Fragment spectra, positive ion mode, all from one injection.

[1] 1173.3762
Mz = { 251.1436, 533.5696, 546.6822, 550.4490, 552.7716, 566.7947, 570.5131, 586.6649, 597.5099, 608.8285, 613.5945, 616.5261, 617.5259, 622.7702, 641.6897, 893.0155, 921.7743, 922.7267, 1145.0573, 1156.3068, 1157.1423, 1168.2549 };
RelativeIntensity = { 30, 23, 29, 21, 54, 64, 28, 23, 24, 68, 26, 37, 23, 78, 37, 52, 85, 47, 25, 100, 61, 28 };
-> Unassigned. RT = 4135 s

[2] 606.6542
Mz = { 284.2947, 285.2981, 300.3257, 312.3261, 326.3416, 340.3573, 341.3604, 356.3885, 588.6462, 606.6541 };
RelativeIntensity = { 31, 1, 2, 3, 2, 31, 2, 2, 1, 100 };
label = ["C18H38NO+", "", "C19H42NO+", "C20H42NO+", "C21H44NO+", "C22H46NO+", "", "C23H50NO+", "C41H82N+ (loss of H2O)", "C41H84NO+ precursor"]
-> Best ion formula, uncertain: C41H84NO+. Estimated probability 0.67. RT = 4148 s.
Candidates for C41H83NO [M+H]+, with the chance of each: CCCCCCCCCCCCCCCCCCCCCC(=O)NCCCCCCCCCCCCCCCCCCC (in silico) 7%; CCCCCCCCCCCCCCCCCCCCCCCNC(=O)CCCCCCCCCCCCCCCCC (in silico) 5%; something else 88%

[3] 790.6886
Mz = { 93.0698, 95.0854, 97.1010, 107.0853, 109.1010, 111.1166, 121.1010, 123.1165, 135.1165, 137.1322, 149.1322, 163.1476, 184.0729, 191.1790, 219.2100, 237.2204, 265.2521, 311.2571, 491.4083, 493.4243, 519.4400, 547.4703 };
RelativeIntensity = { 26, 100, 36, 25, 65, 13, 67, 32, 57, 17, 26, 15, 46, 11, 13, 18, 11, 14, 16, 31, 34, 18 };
label = ["C7H9+", "C7H11+", "C7H13+", "C8H11+", "C8H13+", "C8H15+", "C9H13+", "C9H15+", "C10H15+", "C10H17+", "C11H17+", "C12H19+", "", "C14H23+", "C16H27+", "C16H29O+", "C18H33O+", "C19H35O3+", "C31H55O4+", "C31H57O4+", "C33H59O4+", "C35H63O4+"]
-> Level 3: TG 46:3 | C49H88O6 | [M+NH4]+. Only the total of carbons and double bonds is known. RT = 4095 s

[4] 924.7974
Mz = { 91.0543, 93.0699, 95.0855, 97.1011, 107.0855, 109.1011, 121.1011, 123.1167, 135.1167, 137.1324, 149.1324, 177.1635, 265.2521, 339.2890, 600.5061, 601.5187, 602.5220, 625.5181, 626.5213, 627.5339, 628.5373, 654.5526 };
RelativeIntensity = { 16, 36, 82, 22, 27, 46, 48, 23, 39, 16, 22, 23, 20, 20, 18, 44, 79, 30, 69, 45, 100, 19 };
label = ["C7H7+", "C7H9+", "C7H11+", "C7H13+", "C8H11+", "C8H13+", "C9H13+", "C9H15+", "C10H15+", "C10H17+", "C11H17+", "C13H21+", "C18H33O+", "C21H39O3+", "", "C39H69O4+", "", "C41H69O4+", "", "C41H71O4+", "", ""]
-> Level 3: TG 56:6 | C59H102O6 | [M+NH4]+. RT = 4234 s

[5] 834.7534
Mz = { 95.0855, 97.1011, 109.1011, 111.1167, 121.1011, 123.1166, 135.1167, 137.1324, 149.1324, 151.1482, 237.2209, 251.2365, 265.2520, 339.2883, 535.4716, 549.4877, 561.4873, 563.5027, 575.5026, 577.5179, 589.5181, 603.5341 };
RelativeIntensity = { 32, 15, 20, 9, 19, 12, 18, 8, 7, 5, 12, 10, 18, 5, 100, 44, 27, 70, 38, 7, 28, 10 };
label = ["C7H11+", "C7H13+", "C8H13+", "C8H15+", "C9H13+", "C9H15+", "C10H15+", "C10H17+", "C11H17+", "C11H19+", "C16H29O+", "C17H31O+", "C18H33O+", "C21H39O3+", "C34H63O4+", "C35H65O4+", "C36H65O4+", "C36H67O4+", "C37H67O4+", "C37H69O4+", "C38H69O4+", "C39H71O4+"]
-> [M+NH4]+ of TG 49:2, C52H96O6 (rule-based lipid annotation). RT = 4222 s

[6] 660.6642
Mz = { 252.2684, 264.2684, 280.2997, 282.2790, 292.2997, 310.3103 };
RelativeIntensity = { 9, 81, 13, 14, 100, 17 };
label = ["C17H34N+", "C18H34N+", "C19H38N+", "C18H36NO+", "C20H38N+", "C20H40NO+"]
-> Cer 44:1;O2, C44H87NO3, [M+H-H2O]+; ceramide by its class-specific fragments. Only the total of carbons and double bonds is known. RT = 4048 s

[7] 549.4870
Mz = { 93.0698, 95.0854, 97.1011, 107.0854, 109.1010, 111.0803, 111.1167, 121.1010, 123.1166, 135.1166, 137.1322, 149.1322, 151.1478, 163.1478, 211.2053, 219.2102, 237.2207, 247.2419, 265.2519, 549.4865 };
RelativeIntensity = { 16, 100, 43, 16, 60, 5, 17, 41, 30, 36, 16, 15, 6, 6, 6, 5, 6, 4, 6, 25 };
label = ["C7H9+", "C7H11+", "C7H13+", "C8H11+", "C8H13+", "C7H11O+", "C8H15+", "C9H13+", "C9H15+", "C10H15+", "C10H17+", "C11H17+", "C11H19+", "C12H19+", "C14H27O+", "C16H27+", "C16H29O+", "C18H31+", "C18H33O+", "C35H65O4+ precursor"]
-> The ion is C35H65O4+. Class: Glycerolipids. Estimated probability 0.99. RT = 4196 s

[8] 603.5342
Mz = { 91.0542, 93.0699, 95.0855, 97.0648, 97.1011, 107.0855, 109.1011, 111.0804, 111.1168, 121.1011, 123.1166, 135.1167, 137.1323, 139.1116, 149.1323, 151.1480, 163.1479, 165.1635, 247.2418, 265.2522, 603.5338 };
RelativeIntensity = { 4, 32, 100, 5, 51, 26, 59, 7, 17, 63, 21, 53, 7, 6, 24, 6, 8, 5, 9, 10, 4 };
label = ["C7H7+", "C7H9+", "C7H11+", "C6H9O+", "C7H13+", "C8H11+", "C8H13+", "C7H11O+", "C8H15+", "C9H13+", "C9H15+", "C10H15+", "C10H17+", "C9H15O+", "C11H17+", "C11H19+", "C12H19+", "C12H21+", "C18H31+", "C18H33O+", "C39H71O4+ precursor"]
-> The ion is C39H71O4+. Class: Glycerolipids. Estimated probability 1.00. RT = 4252 s

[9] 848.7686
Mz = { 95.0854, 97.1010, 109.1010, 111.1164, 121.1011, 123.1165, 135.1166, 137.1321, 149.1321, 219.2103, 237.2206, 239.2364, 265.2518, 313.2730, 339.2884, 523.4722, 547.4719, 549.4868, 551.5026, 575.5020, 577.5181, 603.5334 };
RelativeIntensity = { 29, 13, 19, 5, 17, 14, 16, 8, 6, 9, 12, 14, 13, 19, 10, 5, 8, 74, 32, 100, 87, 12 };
label = ["C7H11+", "C7H13+", "C8H13+", "C8H15+", "C9H13+", "C9H15+", "C10H15+", "C10H17+", "C11H17+", "C16H27+", "C16H29O+", "C16H31O+", "C18H33O+", "C19H37O3+", "C21H39O3+", "C33H63O4+", "C35H63O4+", "C35H65O4+", "C35H67O4+", "C37H67O4+", "C37H69O4+", "C39H71O4+"]
-> Level 3: TG 50:2 | C53H98O6 | [M+NH4]+. RT = 4260 s

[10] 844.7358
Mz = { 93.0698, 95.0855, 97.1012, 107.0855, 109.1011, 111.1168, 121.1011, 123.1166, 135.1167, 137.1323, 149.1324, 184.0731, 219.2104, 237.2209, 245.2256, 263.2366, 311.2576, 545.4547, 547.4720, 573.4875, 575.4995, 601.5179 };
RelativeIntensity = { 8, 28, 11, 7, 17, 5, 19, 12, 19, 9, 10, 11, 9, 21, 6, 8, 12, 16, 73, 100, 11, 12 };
label = ["C7H9+", "C7H11+", "C7H13+", "C8H11+", "C8H13+", "C8H15+", "C9H13+", "C9H15+", "C10H15+", "C10H17+", "C11H17+", "", "C16H27+", "C16H29O+", "C18H29+", "C18H31O+", "C19H35O3+", "C35H61O4+", "C35H63O4+", "C37H65O4+", "", "C39H69O4+"]
-> triacylglycerol; TG 50:4; C53H94O6; [M+NH4]+. RT = 4159 s

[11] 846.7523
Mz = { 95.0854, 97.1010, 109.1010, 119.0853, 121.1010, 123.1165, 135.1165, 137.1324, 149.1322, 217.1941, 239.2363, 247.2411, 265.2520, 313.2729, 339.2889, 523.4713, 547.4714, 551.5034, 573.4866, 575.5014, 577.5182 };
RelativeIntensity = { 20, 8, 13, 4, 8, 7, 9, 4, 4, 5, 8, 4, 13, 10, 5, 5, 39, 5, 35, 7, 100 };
label = ["C7H11+", "C7H13+", "C8H13+", "C9H11+", "C9H13+", "C9H15+", "C10H15+", "C10H17+", "C11H17+", "C16H25+", "C16H31O+", "C18H31+", "C18H33O+", "C19H37O3+", "C21H39O3+", "C33H63O4+", "C35H63O4+", "C35H67O4+", "C37H65O4+", "C37H67O4+", "C37H69O4+"]
-> Lipid: TG 50:3 (C53H96O6, [M+NH4]+). Sum composition; the individual chains are not resolved. RT = 4233 s

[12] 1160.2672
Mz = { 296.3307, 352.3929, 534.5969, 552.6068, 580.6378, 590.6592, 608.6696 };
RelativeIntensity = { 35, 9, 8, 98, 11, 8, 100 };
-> No confident match or formula. RT = 4240 s

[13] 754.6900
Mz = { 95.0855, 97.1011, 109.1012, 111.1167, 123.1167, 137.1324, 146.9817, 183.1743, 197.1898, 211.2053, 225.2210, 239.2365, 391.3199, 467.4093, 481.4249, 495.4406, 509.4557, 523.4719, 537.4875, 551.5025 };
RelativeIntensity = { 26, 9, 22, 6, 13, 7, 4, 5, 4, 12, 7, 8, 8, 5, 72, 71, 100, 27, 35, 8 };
label = ["C7H11+", "C7H13+", "C8H13+", "C8H15+", "C9H15+", "C10H17+", "", "C12H23O+", "C13H25O+", "C14H27O+", "C15H29O+", "C16H31O+", "C25H43O3+", "C29H55O4+", "C30H57O4+", "C31H59O4+", "C32H61O4+", "C33H63O4+", "C34H65O4+", "C35H67O4+"]
-> triacylglycerol; TG 43:0; C46H88O6; [M+NH4]+. Only the total of carbons and double bonds is known. RT = 4165 s

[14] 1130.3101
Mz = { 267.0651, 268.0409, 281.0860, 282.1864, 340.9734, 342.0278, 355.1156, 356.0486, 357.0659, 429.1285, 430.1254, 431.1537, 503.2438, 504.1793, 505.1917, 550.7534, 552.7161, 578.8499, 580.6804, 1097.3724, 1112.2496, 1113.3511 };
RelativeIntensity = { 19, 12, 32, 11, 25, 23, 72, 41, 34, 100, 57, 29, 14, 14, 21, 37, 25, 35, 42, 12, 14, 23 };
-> Unassigned. RT = 4152 s

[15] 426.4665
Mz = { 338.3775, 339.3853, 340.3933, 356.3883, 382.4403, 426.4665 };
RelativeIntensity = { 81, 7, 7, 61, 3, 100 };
label = ["C23H48N+ (loss of C5H12O)", "", "C23H50N+ (loss of C5H10O)", "C23H50NO+ (loss of C5H10)", "C26H56N+ (loss of C2H4O)", "C28H60NO+ precursor"]
-> The ion is C28H60NO+. Class: Organonitrogen compounds. Estimated probability 0.98. RT = 4115 s

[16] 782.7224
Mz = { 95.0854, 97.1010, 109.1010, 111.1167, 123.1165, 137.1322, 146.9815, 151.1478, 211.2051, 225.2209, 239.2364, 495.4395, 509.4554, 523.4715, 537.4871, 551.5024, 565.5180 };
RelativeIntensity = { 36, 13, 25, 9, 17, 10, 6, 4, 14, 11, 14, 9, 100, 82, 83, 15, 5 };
label = ["C7H11+", "C7H13+", "C8H13+", "C8H15+", "C9H15+", "C10H17+", "", "C11H19+", "C14H27O+", "C15H29O+", "C16H31O+", "C31H59O4+", "C32H61O4+", "C33H63O4+", "C34H65O4+", "C35H67O4+", "C36H69O4+"]
-> [M+NH4]+ of TG 45:0, C48H92O6 (rule-based lipid annotation). RT = 4219 s

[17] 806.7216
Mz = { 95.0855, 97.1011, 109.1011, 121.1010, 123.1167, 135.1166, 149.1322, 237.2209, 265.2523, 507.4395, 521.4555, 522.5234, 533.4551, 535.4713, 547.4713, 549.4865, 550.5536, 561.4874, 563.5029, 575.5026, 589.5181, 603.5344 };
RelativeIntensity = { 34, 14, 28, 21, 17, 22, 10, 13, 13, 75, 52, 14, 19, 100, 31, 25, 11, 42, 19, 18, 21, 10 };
label = ["C7H11+", "C7H13+", "C8H13+", "C9H13+", "C9H15+", "C10H15+", "C11H17+", "C16H29O+", "C18H33O+", "C32H59O4+", "C33H61O4+", "C34H68NO2+", "C34H61O4+", "C34H63O4+", "C35H63O4+", "C35H65O4+", "C36H72NO2+", "C36H65O4+", "C36H67O4+", "C37H67O4+", "C38H69O4+", "C39H71O4+"]
-> Level 3: TG 47:2 | C50H92O6 | [M+NH4]+. RT = 4174 s

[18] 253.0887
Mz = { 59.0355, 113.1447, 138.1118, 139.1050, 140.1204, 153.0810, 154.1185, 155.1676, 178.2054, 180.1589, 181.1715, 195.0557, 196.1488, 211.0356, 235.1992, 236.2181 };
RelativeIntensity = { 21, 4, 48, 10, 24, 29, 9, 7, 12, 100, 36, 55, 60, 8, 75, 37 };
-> Unassigned. RT = 4100 s

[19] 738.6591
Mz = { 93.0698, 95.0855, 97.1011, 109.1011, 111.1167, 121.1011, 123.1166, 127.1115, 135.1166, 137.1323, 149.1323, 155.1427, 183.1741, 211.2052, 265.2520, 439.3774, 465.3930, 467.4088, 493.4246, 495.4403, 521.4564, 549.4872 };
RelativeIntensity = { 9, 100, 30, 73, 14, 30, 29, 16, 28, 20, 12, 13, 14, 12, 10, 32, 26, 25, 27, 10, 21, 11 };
label = ["C7H9+", "C7H11+", "C7H13+", "C8H13+", "C8H15+", "C9H13+", "C9H15+", "C8H15O+", "C10H15+", "C10H17+", "C11H17+", "C10H19O+", "C12H23O+", "C14H27O+", "C18H33O+", "C27H51O4+", "C29H53O4+", "C29H55O4+", "C31H57O4+", "C31H59O4+", "C33H61O4+", "C35H65O4+"]
-> Level 3: TG 42:1 | C45H84O6 | [M+NH4]+. Only the total of carbons and double bonds is known. RT = 4075 s

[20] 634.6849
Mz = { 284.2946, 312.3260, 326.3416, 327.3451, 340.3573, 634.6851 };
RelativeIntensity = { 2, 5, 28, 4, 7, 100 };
label = ["C18H38NO+", "C20H42NO+", "C21H44NO+", "", "C22H46NO+", "C43H88NO+ precursor"]
-> Best formula C43H87NO as [M+H]+; not identified further. RT = 4212 s

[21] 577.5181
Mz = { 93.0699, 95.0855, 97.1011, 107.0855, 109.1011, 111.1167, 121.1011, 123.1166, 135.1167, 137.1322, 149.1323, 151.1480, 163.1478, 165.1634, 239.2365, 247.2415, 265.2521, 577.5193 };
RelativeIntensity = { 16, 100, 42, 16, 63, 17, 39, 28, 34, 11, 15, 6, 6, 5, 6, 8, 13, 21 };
label = ["C7H9+", "C7H11+", "C7H13+", "C8H11+", "C8H13+", "C8H15+", "C9H13+", "C9H15+", "C10H15+", "C10H17+", "C11H17+", "C11H19+", "C12H19+", "C12H21+", "C16H31O+", "C18H31+", "C18H33O+", "C37H69O4+ precursor"]
-> The ion is C37H69O4+. Class: Glycerolipids. Estimated probability 1.00. RT = 4235 s

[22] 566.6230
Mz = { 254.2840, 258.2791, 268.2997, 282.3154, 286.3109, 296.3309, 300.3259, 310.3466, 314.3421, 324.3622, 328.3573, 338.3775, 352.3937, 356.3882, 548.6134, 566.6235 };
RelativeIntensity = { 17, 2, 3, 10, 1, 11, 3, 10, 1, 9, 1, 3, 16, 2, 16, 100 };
label = ["C17H36N+", "C16H36NO+", "C18H38N+", "C19H40N+", "C18H40NO+", "C20H42N+", "C19H42NO+", "C21H44N+", "C20H44NO+", "C22H46N+", "C21H46NO+", "C23H48N+", "C24H50N+", "C23H50NO+", "C38H78N+ (loss of H2O)", "C38H80NO+ precursor"]
-> Ion C38H80NO+, likely [M+H]+ of C38H79NO; structure open. Estimated probability 0.95. RT = 4153 s

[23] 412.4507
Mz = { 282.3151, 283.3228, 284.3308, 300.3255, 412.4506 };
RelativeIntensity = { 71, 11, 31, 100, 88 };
label = ["C19H40N+", "", "C19H42N+", "C19H42NO+", "C27H58NO+ precursor"]
-> Ion C27H58NO+, likely [M]+ of C27H58NO; structure open. Class: Organonitrogen compounds. Estimated probability 0.92. RT = 4035 s

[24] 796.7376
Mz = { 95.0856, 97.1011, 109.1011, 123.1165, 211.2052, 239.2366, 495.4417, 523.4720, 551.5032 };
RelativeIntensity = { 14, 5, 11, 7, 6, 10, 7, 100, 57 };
label = ["C7H11+", "C7H13+", "C8H13+", "C9H15+", "C14H27O+", "C16H31O+", "C31H59O4+", "C33H63O4+", "C35H67O4+"]
-> Lipid: TG 46:0 (C49H94O6, [M+NH4]+). Only the total of carbons and double bonds is known. RT = 4251 s

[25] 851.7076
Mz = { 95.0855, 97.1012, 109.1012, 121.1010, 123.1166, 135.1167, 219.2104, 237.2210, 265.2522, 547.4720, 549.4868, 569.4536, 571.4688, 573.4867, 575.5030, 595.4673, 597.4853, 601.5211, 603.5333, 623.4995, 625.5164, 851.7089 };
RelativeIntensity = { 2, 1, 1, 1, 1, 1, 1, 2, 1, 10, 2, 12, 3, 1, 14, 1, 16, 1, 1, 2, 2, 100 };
label = ["C7H11+", "C7H13+", "C8H13+", "C9H13+", "C9H15+", "C10H15+", "C16H27+", "C16H29O+", "C18H33O+", "C35H63O4+", "", "", "", "", "", "C37H64NaO4+", "", "C39H69O4+", "", "C39H68NaO4+", "", "C53H96NaO6+ precursor"]
-> Ion C53H96NaO6+, likely [M+Na]+ of C53H96O6; structure open. Class: Glycerolipids. Estimated probability 0.97. RT = 4206 s

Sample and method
Organism or sample type: Homo sapiens
Mass spectrometer: LTQ Orbitrap Velos
Study design: Primary human airway epithelial cells were infected with icMERS-CoV or mock-infected and collected over a time course (0 to 48 h) for lipidomics. The design allows comparison of infected versus mock cells at matched time points.
Treatment: icMERS-CoV infection
Method: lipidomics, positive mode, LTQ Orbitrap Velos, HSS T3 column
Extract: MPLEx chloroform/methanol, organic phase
Time: 0 h
Material: primary human airway epithelial cells
Study: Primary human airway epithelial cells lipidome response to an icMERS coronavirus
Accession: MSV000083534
